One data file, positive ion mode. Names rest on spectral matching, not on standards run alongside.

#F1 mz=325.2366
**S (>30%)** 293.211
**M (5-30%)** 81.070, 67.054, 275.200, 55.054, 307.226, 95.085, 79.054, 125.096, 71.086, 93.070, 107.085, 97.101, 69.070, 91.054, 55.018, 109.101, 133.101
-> Fragments: 293.211 C18H29O3+, 81.070 C6H9+, 67.054 C5H7+. Likely formula C19H32O4 ([M+H]+, ion C19H33O4+). RT 3.1 min.

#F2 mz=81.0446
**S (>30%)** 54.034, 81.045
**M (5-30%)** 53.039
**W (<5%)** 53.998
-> Likely formula C4H4N2 ([M+H]+, ion C4H5N2+). RT 3.9 min.
Ranked candidates: 18% Pyrimidine, c1cncnc1 as [M+H]+ | 7% 1H-imidazol-5-ylmethanol, OCc1cnc[nH]1 as [M+H-H2O]+ | 3% Pyrazine, c1cnccn1 as [M+H]+ | 72% not listed

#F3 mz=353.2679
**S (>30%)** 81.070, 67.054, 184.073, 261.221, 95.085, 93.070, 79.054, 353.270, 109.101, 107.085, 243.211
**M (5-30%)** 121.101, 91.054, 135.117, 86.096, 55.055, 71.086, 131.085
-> Assigned ions: 261.221 C18H29O+, 81.070 C6H9+, 67.054 C5H7+. Lipid MG 18:3 (C21H36O4, [M+H]+), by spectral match. The chain is known only by its carbons and double bonds. RT 3.4 min.

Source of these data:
Organism or sample type: Mus musculus
MS platform: Q Exactive
Method: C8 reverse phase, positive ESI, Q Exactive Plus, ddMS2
Material: stomach tissue
Title: Mice GIMap Stomach Positive
